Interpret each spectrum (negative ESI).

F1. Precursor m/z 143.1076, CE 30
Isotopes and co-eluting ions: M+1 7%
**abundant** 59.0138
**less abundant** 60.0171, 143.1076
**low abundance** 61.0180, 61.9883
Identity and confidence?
Likely formula C8H16O2 ([M-H]-, ion C8H15O2-). Confidence 0.93. RT 441 s.
Fragment ions: 59.0138: C2H3O2- loss of C6H12; 143.1076: C8H15O2- precursor
Candidates for C8H16O2 [M-H]-, with the chance of each: 26% Hexyl acetate, CCCCCCOC(C)=O; 74% not listed

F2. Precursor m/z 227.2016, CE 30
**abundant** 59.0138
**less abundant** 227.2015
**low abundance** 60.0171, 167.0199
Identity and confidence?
Likely formula C14H28O2 ([M-H]-, ion C14H27O2-). Likely class: Fatty Acyls. Confidence 0.98. RT 445 s.
Fragment ions: 59.0138: C2H3O2-; 227.2015: C14H27O2- precursor
Candidates for C14H28O2 [M-H]-, with the chance of each: 45% Dodecyl acetate, CCCCCCCCCCCCOC(C)=O; 55% not listed

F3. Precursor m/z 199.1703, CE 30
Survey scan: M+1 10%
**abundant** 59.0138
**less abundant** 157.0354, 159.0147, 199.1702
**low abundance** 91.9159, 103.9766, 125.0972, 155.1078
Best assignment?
Likely formula C12H24O2 ([M-H]-, ion C12H23O2-). Confidence 0.99. RT 446 s.
Fragment ions: 59.0138: C2H3O2-; 199.1702: C12H23O2- precursor
Candidates for C12H24O2 [M-H]-, with the chance of each: 30% Decyl acetate, CCCCCCCCCCOC(C)=O; 5% Methyl undecanoate, CCCCCCCCCCC(=O)OC; 4% Ethyl decanoate, CCCCCCCCCC(=O)OCC; 3% Octyl isobutyrate, CCCCCCCCOC(=O)C(C)C; 58% not listed

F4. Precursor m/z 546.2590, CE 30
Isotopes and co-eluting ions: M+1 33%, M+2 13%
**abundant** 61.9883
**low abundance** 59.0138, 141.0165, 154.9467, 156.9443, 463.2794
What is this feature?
Level 4: C22H44NO12S-. RT 451 s.

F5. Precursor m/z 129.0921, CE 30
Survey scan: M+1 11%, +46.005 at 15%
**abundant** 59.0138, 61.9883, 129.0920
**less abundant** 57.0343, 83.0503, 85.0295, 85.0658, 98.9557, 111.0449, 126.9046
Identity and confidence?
Composition C7H13O2-; not identified further. Confidence 1.00. RT 451 s.
Fragment ions: 57.0343: C3H5O- loss of C4H8O; 59.0138: C2H3O2- loss of C5H10; 83.0503: C5H7O- loss of C2H6O; 85.0295: C4H5O2- loss of C3H8; 85.0658: C5H9O- loss of C2H4O; 129.0920: C7H13O2- precursor

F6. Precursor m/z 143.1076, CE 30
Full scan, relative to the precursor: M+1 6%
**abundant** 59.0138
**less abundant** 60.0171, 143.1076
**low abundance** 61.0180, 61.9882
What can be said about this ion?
Likely formula C8H16O2 ([M-H]-, ion C8H15O2-). Confidence 0.93. RT 452 s.
Fragment ions: 59.0138: C2H3O2- loss of C6H12; 143.1076: C8H15O2- precursor
Candidates for C8H16O2 [M-H]-, with the chance of each: 26% Hexyl acetate, CCCCCCOC(C)=O; 74% not listed

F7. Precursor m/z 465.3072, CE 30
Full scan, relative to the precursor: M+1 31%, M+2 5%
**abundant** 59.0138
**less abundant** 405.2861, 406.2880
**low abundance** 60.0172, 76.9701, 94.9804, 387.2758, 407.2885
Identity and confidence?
The ion is best explained as C23H45O9-. RT 453 s.
Fragment ions: 59.0138: C2H3O2-; 405.2861: C21H41O7- loss of C2H4O2

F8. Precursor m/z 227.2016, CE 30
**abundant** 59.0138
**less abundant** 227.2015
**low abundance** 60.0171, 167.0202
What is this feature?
Likely formula C14H28O2 ([M-H]-, ion C14H27O2-). Confidence 0.98. RT 456 s.
Fragment ions: 59.0138: C2H3O2-; 227.2015: C14H27O2- precursor
Candidates for C14H28O2 [M-H]-, with the chance of each: 45% Dodecyl acetate, CCCCCCCCCCCCOC(C)=O; 55% not listed

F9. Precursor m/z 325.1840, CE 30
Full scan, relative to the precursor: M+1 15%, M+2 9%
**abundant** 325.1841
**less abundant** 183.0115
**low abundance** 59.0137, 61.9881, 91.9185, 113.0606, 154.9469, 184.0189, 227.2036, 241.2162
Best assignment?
Composition C18H29O3S-; not identified further. Likely class: Benzene and substituted derivatives. Confidence 1.00. RT 457 s.
Fragment ions: 59.0137: C2H3O2-; 113.0606: C6H9O2-; 183.0115: C8H7O3S-; 325.1841: C18H29O3S- precursor

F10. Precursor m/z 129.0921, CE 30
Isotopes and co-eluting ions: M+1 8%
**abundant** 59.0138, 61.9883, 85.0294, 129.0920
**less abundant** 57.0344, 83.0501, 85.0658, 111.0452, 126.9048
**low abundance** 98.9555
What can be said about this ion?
Composition C7H13O2-; not identified further. Confidence 1.00. RT 463 s.
Fragment ions: 57.0344: C3H5O- loss of C4H8O; 59.0138: C2H3O2- loss of C5H10; 83.0501: C5H7O- loss of C2H6O; 85.0294: C4H5O2- loss of C3H8; 85.0658: C5H9O- loss of C2H4O; 129.0920: C7H13O2- precursor

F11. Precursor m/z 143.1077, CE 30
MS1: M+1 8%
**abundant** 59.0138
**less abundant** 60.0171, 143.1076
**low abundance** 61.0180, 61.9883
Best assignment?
Likely formula C8H16O2 ([M-H]-, ion C8H15O2-). Confidence 0.93. RT 463 s.
Fragment ions: 59.0138: C2H3O2- loss of C6H12; 143.1076: C8H15O2- precursor
Candidates for C8H16O2 [M-H]-, with the chance of each: 26% Hexyl acetate, CCCCCCOC(C)=O; 74% not listed

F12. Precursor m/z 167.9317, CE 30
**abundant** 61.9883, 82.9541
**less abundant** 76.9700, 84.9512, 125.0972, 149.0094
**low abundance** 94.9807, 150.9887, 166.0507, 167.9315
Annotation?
Unassigned. RT 464 s.

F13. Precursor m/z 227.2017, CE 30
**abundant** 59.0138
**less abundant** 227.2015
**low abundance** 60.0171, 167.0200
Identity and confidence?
Likely formula C14H28O2 ([M-H]-, ion C14H27O2-). Likely class: Fatty Acyls. Confidence 0.98. RT 467 s.
Fragment ions: 59.0138: C2H3O2-; 227.2015: C14H27O2- precursor
Candidates for C14H28O2 [M-H]-, with the chance of each: 45% Dodecyl acetate, CCCCCCCCCCCCOC(C)=O; 55% not listed

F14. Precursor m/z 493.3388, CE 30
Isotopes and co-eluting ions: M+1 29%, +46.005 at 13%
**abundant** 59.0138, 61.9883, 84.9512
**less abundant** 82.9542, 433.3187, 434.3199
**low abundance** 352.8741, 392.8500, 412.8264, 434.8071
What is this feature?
No confident match or formula. RT 468 s.

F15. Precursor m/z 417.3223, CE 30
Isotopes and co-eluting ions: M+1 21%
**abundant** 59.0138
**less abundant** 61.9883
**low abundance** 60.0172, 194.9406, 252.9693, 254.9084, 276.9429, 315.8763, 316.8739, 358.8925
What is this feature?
Composition C23H45O6-; not identified further. Confidence 0.97. RT 472 s.
Fragment ions: 59.0138: C2H3O2-

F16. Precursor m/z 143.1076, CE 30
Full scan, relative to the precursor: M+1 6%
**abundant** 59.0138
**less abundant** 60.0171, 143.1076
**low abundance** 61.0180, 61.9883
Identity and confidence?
Likely formula C8H16O2 ([M-H]-, ion C8H15O2-). Confidence 0.93. RT 474 s.
Fragment ions: 59.0138: C2H3O2- loss of C6H12; 143.1076: C8H15O2- precursor
Candidates for C8H16O2 [M-H]-, with the chance of each: 26% Hexyl acetate, CCCCCCOC(C)=O; 74% not listed

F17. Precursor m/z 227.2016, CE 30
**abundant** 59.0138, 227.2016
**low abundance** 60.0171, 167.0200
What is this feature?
Likely formula C14H28O2 ([M-H]-, ion C14H27O2-). Confidence 0.98. RT 478 s.
Fragment ions: 59.0138: C2H3O2-; 227.2016: C14H27O2- precursor
Candidates for C14H28O2 [M-H]-, with the chance of each: 45% Dodecyl acetate, CCCCCCCCCCCCOC(C)=O; 55% not listed

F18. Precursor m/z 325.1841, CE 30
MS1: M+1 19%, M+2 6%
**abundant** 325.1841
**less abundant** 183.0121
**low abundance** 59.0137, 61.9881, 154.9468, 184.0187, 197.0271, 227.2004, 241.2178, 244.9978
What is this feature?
Composition C18H29O3S-; not identified further. Confidence 1.00. RT 479 s.
Fragment ions: 59.0137: C2H3O2-; 183.0121: C8H7O3S-; 197.0271: C9H9O3S-; 325.1841: C18H29O3S- precursor

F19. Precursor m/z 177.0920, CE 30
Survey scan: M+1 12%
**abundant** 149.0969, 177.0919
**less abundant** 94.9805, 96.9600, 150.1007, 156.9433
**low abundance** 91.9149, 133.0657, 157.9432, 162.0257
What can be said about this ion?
Likely formula C11H14O2 ([M-H]-, ion C11H13O2-). Confidence 0.93. RT 480 s.
Fragment ions: 133.0657: C9H9O- loss of C2H4O; 149.0969: C10H13O- loss of CO; 177.0919: C11H13O2- precursor
Candidates for C11H14O2 [M-H]-, with the chance of each: 17% 5-tert-butyl-2-hydroxybenzaldehyde, CC(C)(C)c1ccc(O)c(C=O)c1; 6% 2-hydroxy-4-methyl-5-propan-2-ylbenzaldehyde, Cc1cc(O)c(C=O)cc1C(C)C; 5% 3-tert-Butyl-2-hydroxybenzaldehyde, CC(C)(C)c1cccc(C=O)c1O; 72% not listed

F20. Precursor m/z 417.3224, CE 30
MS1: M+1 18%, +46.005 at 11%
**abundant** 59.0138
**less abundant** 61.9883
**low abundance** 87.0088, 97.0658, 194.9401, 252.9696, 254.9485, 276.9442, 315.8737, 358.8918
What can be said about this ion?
Composition C23H45O6-; not identified further. Confidence 0.97. RT 483 s.
Fragment ions: 59.0138: C2H3O2-

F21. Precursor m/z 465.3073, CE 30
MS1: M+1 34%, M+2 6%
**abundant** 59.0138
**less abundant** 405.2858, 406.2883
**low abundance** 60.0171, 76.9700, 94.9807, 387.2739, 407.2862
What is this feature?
Formula only (level 4): ion C23H45O9-; adduct uncertain. RT 484 s.
Fragment ions: 59.0138: C2H3O2-; 405.2858: C21H41O7- loss of C2H4O2

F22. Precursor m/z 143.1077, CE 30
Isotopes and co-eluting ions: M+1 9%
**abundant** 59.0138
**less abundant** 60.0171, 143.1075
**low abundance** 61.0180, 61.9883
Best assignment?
Likely formula C8H16O2 ([M-H]-, ion C8H15O2-). Confidence 0.93. RT 485 s.
Fragment ions: 59.0138: C2H3O2- loss of C6H12; 143.1075: C8H15O2- precursor
Candidates for C8H16O2 [M-H]-, with the chance of each: 26% Hexyl acetate, CCCCCCOC(C)=O; 74% not listed

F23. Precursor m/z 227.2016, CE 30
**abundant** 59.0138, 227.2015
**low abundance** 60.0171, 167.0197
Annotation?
Likely formula C14H28O2 ([M-H]-, ion C14H27O2-). Likely class: Fatty Acyls. Confidence 0.98. RT 489 s.
Fragment ions: 59.0138: C2H3O2-; 227.2015: C14H27O2- precursor
Candidates for C14H28O2 [M-H]-, with the chance of each: 45% Dodecyl acetate, CCCCCCCCCCCCOC(C)=O; 55% not listed

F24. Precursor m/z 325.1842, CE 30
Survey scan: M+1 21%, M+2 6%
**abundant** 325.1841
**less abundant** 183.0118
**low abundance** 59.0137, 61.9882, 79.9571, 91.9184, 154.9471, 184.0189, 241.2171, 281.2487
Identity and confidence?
Composition C18H29O3S-; not identified further. Confidence 1.00. RT 490 s.
Fragment ions: 59.0137: C2H3O2-; 183.0118: C8H7O3S-; 325.1841: C18H29O3S- precursor

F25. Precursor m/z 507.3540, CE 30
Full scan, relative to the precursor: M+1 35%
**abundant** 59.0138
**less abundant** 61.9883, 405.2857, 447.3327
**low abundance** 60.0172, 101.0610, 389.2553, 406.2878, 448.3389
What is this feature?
The ion is best explained as C26H51O9-. RT 491 s.
Fragment ions: 59.0138: C2H3O2-; 405.2857: C21H41O7-; 447.3327: C24H47O7- loss of C2H4O2

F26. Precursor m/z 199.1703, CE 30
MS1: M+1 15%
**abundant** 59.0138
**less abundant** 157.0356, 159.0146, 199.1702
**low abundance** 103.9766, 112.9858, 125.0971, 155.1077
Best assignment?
Likely formula C12H24O2 ([M-H]-, ion C12H23O2-). Confidence 0.99. RT 494 s.
Fragment ions: 59.0138: C2H3O2-; 199.1702: C12H23O2- precursor
Candidates for C12H24O2 [M-H]-, with the chance of each: 30% Decyl acetate, CCCCCCCCCCOC(C)=O; 5% Methyl undecanoate, CCCCCCCCCCC(=O)OC; 4% Ethyl decanoate, CCCCCCCCCC(=O)OCC; 3% Octyl isobutyrate, CCCCCCCCOC(=O)C(C)C; 58% not listed

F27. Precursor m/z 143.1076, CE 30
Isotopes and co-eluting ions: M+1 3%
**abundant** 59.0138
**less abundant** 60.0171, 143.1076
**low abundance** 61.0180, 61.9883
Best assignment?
Likely formula C8H16O2 ([M-H]-, ion C8H15O2-). Confidence 0.93. RT 496 s.
Fragment ions: 59.0138: C2H3O2- loss of C6H12; 143.1076: C8H15O2- precursor
Candidates for C8H16O2 [M-H]-, with the chance of each: 26% Hexyl acetate, CCCCCCOC(C)=O; 74% not listed

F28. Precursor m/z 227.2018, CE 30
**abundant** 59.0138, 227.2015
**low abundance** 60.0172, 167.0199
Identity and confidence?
Likely formula C14H28O2 ([M-H]-, ion C14H27O2-). Likely class: Fatty Acyls. Confidence 0.98. RT 500 s.
Fragment ions: 59.0138: C2H3O2-; 227.2015: C14H27O2- precursor
Candidates for C14H28O2 [M-H]-, with the chance of each: 45% Dodecyl acetate, CCCCCCCCCCCCOC(C)=O; 55% not listed

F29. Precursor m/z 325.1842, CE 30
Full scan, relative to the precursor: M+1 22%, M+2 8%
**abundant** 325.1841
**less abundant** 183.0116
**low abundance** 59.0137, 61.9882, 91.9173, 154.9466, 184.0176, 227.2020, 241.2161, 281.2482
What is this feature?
Composition C18H29O3S-; not identified further. Confidence 1.00. RT 501 s.
Fragment ions: 59.0137: C2H3O2-; 183.0116: C8H7O3S-; 227.2020: C14H27O2- loss of C4H2OS; 325.1841: C18H29O3S- precursor

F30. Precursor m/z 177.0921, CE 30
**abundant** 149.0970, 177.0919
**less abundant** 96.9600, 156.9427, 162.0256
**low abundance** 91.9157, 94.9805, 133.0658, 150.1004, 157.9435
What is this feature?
Likely formula C11H14O2 ([M-H]-, ion C11H13O2-). Confidence 0.93. RT 502 s.
Fragment ions: 133.0658: C9H9O- loss of C2H4O; 149.0970: C10H13O- loss of CO; 177.0919: C11H13O2- precursor
Candidates for C11H14O2 [M-H]-, with the chance of each: 17% 5-tert-butyl-2-hydroxybenzaldehyde, CC(C)(C)c1ccc(O)c(C=O)c1; 6% 2-hydroxy-4-methyl-5-propan-2-ylbenzaldehyde, Cc1cc(O)c(C=O)cc1C(C)C; 5% 3-tert-Butyl-2-hydroxybenzaldehyde, CC(C)(C)c1cccc(C=O)c1O; 72% not listed

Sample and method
Sample origin: Homo sapiens
Mass spectrometer: Thermo Q Exactive Orbitrap
Sample metadata: material: blood serum; treatment: ayahuasca; clinical group: treatment-resistant depression; sample source: Blood serum; chromatography: Reversed phase; ACQUITY UPLC BEH C18 (50 x 2.1 mm, 1.7 µm)
Study: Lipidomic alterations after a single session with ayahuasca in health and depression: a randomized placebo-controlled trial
